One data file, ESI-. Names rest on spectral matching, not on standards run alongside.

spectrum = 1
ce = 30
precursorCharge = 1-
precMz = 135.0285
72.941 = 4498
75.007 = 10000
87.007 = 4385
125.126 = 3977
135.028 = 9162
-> Ion formula C4H7O5-; adduct and structure open. RT 46 s.
Peak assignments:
- 75.007 = C2H3O3- (C2H4O2 lost)
- 87.007 = C3H3O3- (CH4O2 lost)
- 135.028 = C4H7O5- (precursor)

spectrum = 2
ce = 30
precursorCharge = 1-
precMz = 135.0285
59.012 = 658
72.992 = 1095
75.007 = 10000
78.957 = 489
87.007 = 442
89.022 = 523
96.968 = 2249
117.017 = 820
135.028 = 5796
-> Ion formula C4H7O5-; adduct and structure open. RT 73 s.
Peak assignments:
- 59.012 = C2H3O2- (C2H4O3 lost)
- 72.992 = C2HO3- (C2H6O2 lost)
- 75.007 = C2H3O3- (C2H4O2 lost)
- 87.007 = C3H3O3- (CH4O2 lost)
- 135.028 = C4H7O5- (precursor)

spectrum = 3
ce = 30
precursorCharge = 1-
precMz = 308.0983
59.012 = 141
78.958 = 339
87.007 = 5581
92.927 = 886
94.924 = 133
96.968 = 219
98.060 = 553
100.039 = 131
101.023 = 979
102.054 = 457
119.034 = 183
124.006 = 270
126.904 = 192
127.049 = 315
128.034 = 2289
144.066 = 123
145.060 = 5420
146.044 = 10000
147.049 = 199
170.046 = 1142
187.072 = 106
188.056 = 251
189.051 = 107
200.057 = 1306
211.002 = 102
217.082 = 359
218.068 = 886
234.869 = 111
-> C11H18NO9-; most likely C11H19NO9 as [M-H]-. No structure assigned. RT 74 s.
Peak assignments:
- 87.007 = C3H3O3-
- 98.060 = C5H8NO-
- 101.023 = C4H5O3-
- 102.054 = C4H8NO2-
- 128.034 = C5H6NO3-
- 146.044 = C5H8NO4-
Structure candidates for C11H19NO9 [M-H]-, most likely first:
- N-acetylneuraminate, CC(=O)NC1C(O)CC(O)(C(=O)O)OC1C(O)C(O)CO 0.30
- NC(CCC(=O)O)C(=O)OC(C=O)C(O)C(O)C(O)CO 0.11
- NC(CCC(=O)O)C(=O)OCC(O)C(O)C(O)C(O)C=O 0.09
- NC(CCC(=O)OC(C=O)C(O)C(O)C(O)CO)C(=O)O 0.04
- not listed 0.46

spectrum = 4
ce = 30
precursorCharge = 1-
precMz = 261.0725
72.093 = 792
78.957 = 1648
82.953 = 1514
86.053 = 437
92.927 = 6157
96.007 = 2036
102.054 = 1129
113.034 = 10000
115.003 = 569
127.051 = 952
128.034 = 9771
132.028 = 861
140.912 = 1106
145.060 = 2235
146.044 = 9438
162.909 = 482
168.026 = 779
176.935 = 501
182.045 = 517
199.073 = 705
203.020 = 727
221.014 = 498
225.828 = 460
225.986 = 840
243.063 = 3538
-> C9H13N2O7-; most likely C9H14N2O7 as [M-H]-. No structure assigned. RT 80 s.
Peak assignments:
- 96.007 = C4H2NO2-
- 102.054 = C4H8NO2-
- 113.034 = C4H5N2O2-
- 115.003 = C4H3O4-
- 127.051 = C5H7N2O2-
- 128.034 = C5H6NO3-
- 145.060 = C5H9N2O3-
- 146.044 = C5H8NO4-
- 182.045 = C8H8NO4- (CH5NO3 lost)
Structure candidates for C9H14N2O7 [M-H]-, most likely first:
- NC(CCC(=O)O)C(=O)NC(CC(=O)O)C(=O)O 0.16
- Glutamylaspartate, NC(CCC(=O)NC(CC(=O)O)C(=O)O)C(=O)O 0.09
- Asp-Glu, NC(CC(=O)O)C(=O)NC(CCC(=O)O)C(=O)O 0.06
- not listed 0.69

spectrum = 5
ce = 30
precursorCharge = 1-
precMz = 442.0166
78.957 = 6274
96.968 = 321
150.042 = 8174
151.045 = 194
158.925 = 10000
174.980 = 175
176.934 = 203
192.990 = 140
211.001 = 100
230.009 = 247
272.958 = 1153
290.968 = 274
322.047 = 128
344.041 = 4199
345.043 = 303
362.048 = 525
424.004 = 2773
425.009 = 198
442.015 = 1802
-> C10H15N5O11P2, seen as [M-H]-. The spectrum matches Guanosine diphosphate, Nc1nc(=O)c2ncn(C3OC(COP(=O)(O)OP(=O)(O)O)C(O)C3O)c2[nH]1 (MSI level 2). RT 84 s.
Peak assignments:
- 96.968 = H2O4P- dihydrogen phosphate
- 211.001 = C6H4N4O3P-
- 230.009 = C3H10N3O5P2-
- 272.958 = C8H5NO6P2-•
- 290.968 = C6H5N4O6P2-
- 362.048 = C10H13N5O8P- (*OP(=O)(O)OCC1OC(n2cnc3c(=O)nc(N)[nH]c32)C(O)C1O)
- 424.004 = C10H12N5O10P2- (H2O lost)
- 442.015 = C10H14N5O11P2- (precursor)

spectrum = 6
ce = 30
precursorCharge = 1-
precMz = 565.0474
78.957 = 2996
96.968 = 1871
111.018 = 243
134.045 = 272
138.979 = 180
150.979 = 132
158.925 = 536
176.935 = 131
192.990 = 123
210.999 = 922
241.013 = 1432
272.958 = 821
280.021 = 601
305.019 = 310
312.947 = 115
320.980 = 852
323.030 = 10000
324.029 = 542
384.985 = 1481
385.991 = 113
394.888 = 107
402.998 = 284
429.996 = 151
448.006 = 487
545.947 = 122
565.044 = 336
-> [M-H]-, C15H24N2O17P2, O=c1ccn(C2OC(COP(=O)(O)OP(=O)(O)OC3OC(CO)C(O)C(O)C3O)C(O)C2O)c(=O)[nH]1, Uridine diphosphate glucose [level 2] Stereochemistry is not determined. RT 86 s.
Peak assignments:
- 96.968 = H2O4P-
- 111.018 = C4H3N2O2-
- 150.979 = C3H4O5P-
- 210.999 = C5H8O7P-
- 280.021 = C8H11NO8P-
- 323.030 = C14H12O7P-
- 565.044 = C15H23N2O17P2- (precursor)

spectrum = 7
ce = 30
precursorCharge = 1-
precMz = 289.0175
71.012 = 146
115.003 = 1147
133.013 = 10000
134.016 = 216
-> Ion formula C8H10NaO10-; adduct and structure open. This ion alone may not settle the call. RT 86 s.
Peak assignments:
- 115.003 = C4H3O4-
- 133.013 = C4H5O5-

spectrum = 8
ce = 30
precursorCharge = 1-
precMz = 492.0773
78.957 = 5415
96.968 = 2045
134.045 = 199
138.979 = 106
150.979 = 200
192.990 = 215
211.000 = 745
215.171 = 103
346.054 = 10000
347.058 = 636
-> C15H19N5O12P-; most likely C15H20N5O12P as [M-H]-. No structure assigned. RT 93 s.
Peak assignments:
- 96.968 = H2O4P-
- 211.000 = C5H8O7P-
Structure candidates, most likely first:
- Nc1ncnc2c1ncn2C1OC(COP(=O)(O)OC(=O)C(O)C(O)C(O)C=O)C(O)C1O as [M-H]- (in silico) 0.16
- Nc1ncnc2c1ncn2C1OC(COP(=O)(O)OC2OC(C(=O)O)C(O)C2O)C(O)C1O as [M-H]- (in silico) 0.05
- Adenylosuccinate, Nc1ncnc2c1ncn2C1OC(COP(=O)(O)OC(=O)CCC(=O)O)C(O)C1O as [M+HCOO]- 0.04
- not listed 0.75

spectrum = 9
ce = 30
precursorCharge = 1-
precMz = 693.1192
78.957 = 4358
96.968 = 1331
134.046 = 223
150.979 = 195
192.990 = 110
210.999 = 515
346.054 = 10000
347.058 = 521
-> Ion formula C20H27N10O14P2-; adduct and structure open. RT 94 s.
Peak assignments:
- 96.968 = H2O4P-

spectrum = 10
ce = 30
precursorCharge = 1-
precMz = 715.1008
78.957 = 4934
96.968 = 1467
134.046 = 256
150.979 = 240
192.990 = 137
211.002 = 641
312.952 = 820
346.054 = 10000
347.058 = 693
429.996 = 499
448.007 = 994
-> Ion formula C20H26N10NaO14P2-; adduct and structure open. This ion alone may not settle the call. RT 94 s.
Peak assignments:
- 78.957 = O3P-
- 96.968 = H2O4P-

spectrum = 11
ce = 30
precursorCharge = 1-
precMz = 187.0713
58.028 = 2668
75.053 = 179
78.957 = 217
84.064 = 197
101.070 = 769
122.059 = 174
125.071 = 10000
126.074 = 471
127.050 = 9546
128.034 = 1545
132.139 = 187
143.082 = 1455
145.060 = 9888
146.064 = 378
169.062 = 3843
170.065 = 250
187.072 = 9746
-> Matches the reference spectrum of Aceglutamide. Formula C7H12N2O4, ion [M-H]-, structure O=C(C)NC(CCC(N)=O)C(=O)O. RT 94 s.
Peak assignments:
- 58.028 = C2H4NO-
- 125.071 = C6H9N2O- (CH2O3 lost)
- 127.050 = C5H7N2O2- (C2H4O2 lost)
- 128.034 = C5H6NO3- (C2H5NO lost)
- 143.082 = C6H11N2O2- (CO2 lost)
- 145.060 = C5H9N2O3- (C2H2O lost)
- 187.072 = C7H11N2O4- (precursor)

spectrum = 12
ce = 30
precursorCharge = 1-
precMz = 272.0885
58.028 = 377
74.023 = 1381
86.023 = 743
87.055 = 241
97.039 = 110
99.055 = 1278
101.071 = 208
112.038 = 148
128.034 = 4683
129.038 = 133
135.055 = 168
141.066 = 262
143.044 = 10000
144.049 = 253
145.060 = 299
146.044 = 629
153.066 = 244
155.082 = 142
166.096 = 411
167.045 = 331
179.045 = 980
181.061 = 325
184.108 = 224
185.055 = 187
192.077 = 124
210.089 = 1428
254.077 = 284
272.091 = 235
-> Ion formula C10H14N3O6-; adduct and structure open. RT 98 s.
Peak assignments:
- 74.023 = C2H4NO2-
- 99.055 = C4H7N2O-
- 128.034 = C5H6NO3-
- 143.044 = C5H7N2O3-
- 146.044 = C5H8NO4-
- 166.096 = C8H12N3O-
- 179.045 = C8H7N2O3- (C2H7NO3 lost)

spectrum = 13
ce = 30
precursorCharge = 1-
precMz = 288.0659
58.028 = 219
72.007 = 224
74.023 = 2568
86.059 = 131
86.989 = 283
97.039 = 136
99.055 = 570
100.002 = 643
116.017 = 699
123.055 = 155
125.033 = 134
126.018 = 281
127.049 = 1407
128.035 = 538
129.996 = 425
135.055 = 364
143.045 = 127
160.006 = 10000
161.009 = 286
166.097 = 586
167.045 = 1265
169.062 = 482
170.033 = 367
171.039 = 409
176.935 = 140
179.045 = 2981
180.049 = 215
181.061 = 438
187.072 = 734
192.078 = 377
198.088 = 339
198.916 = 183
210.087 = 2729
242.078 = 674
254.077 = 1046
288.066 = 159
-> C10H14N3O5S-; most likely C10H15N3O5S as [M-H]-. No structure assigned. RT 102 s.
Peak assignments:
- 74.023 = C2H4NO2-
- 99.055 = C4H7N2O-
- 116.017 = C4H6NOS-
- 127.049 = C5H7N2O2-
- 128.035 = C5H6NO3-
- 129.996 = C4H4NO2S-
- 160.006 = C5H6NO3S-
- 166.097 = C8H12N3O-
- 167.045 = C7H7N2O3-
- 179.045 = C8H7N2O3-
- 210.087 = C9H12N3O3- (CH2O2S lost)
- 288.066 = C10H14N3O5S- (precursor)
Structure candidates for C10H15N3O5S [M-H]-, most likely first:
- O=C(O)CNC(=O)C(CS)NC(=O)C1CCC(=O)N1 (in silico) 0.12
- O=C(O)CNC(=O)C(CS)NC1=NC(C(=O)O)CC1 0.05
- NC(CCC1=NC(C(=O)NCC(=O)O)CS1)C(=O)O 0.05
- NC1CCC(=O)NC(C(=O)NCC(=O)O)CSC1=O 0.04
- O=C(O)CNC(=O)C1CSC2(CCC(C(=O)O)N2)N1 0.03
- not listed 0.71

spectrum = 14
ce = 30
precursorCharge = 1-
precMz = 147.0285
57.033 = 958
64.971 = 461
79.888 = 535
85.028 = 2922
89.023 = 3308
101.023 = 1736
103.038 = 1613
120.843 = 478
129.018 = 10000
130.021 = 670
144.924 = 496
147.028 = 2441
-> Ion formula C5H7O5-; adduct and structure open. RT 103 s.
Peak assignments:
- 57.033 = C3H5O- (C2H2O4 lost)
- 85.028 = C4H5O2- (CH2O3 lost)
- 89.023 = C3H5O3- (C2H2O2 lost)
- 101.023 = C4H5O3- (CH2O2 lost)
- 103.038 = C4H7O3- (CO2 lost)
- 129.018 = C5H5O4- (H2O lost)
- 147.028 = C5H7O5- (precursor)

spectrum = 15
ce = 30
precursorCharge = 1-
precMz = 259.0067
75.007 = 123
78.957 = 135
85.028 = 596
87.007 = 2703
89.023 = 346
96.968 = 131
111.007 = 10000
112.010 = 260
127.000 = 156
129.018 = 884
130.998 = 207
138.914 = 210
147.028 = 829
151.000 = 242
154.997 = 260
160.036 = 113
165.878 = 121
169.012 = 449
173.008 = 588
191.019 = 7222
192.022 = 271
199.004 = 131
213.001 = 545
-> Ion formula C7H8NaO9-; adduct and structure open. Likely class: Carboxylic acids and derivatives. This ion alone may not settle the call. RT 106 s.
Peak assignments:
- 85.028 = C4H5O2-
- 87.007 = C3H3O3-
- 111.007 = C5H3O3-
- 129.018 = C5H5O4-
- 147.028 = C5H7O5-
- 173.008 = C6H5O6- (CH3NaO3 lost)
- 191.019 = C6H7O7- (CHNaO2 lost)

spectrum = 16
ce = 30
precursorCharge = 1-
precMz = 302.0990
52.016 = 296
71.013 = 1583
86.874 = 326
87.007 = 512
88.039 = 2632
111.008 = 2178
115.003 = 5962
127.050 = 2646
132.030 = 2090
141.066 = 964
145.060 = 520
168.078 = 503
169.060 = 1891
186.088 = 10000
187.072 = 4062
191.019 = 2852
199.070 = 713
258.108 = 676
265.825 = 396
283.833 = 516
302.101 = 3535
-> Ion formula C11H16N3O7-; adduct and structure open. RT 109 s.
Peak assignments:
- 71.013 = C3H3O2-
- 88.039 = C3H6NO2-
- 111.008 = C5H3O3-
- 115.003 = C4H3O4-
- 127.050 = C5H7N2O2-
- 132.030 = C4H6NO4-
- 141.066 = C6H9N2O2-
- 145.060 = C5H9N2O3-
- 169.060 = C7H9N2O3-
- 191.019 = C6H7O7-
- 199.070 = C8H11N2O4-
- 258.108 = C10H16N3O5- (CO2 lost)

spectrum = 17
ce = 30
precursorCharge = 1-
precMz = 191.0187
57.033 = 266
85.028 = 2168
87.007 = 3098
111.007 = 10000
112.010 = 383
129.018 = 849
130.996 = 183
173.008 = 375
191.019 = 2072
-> [M-H]-, C6H8O7, O=C(O)CC(O)(CC(=O)O)C(=O)O, Citric acid [level 2] Possibly an in-source product of scan 15. RT 110 s.
Peak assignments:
- 57.033 = C3H5O-
- 85.028 = C4H5O2-
- 87.007 = C3H3O3-
- 111.007 = C5H3O3- (CH4O4 lost)
- 129.018 = C5H5O4- (CH2O3 lost)
- 173.008 = C6H5O6- (H2O lost)
- 191.019 = C6H7O7- (precursor)

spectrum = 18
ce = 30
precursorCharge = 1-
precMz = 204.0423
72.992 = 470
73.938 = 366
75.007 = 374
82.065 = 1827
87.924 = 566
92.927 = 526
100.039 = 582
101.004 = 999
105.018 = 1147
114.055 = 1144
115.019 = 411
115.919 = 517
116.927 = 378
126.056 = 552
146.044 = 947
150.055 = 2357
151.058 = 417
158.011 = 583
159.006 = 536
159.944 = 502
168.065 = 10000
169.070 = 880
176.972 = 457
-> Ion formula C8H11ClNO3-; adduct and structure open. RT 112 s.
Peak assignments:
- 72.992 = C2HO3-
- 82.065 = C5H8N-
- 100.039 = C4H6NO2-
- 114.055 = C5H8NO2- (C3H3ClO lost)
- 126.056 = C6H8NO2- (C2H3ClO lost)
- 150.055 = C8H8NO2- (H3ClO lost)
- 168.065 = C8H10NO3- (HCl lost)
Structure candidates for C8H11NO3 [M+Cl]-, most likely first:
- pyridoxine, Cc1ncc(CO)c(CO)c1O 0.30
- not listed 0.70

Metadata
Organism: Homo sapiens
MS platform: Agilent 6545 QTOF
Study design: Metabolomic profiling of triple-negative breast cancer MDA-MB-231 cells with or without knockdown of the histone demethylase KDM2B. Control (empty vector) and shKDM2B cells were compared, with four biological replicates each, in positive and negative ionization modes.
Genotype: control (empty vector)
Strain: MDA-MB-231
Extract: 80% methanol
Material: breast cancer cells
Run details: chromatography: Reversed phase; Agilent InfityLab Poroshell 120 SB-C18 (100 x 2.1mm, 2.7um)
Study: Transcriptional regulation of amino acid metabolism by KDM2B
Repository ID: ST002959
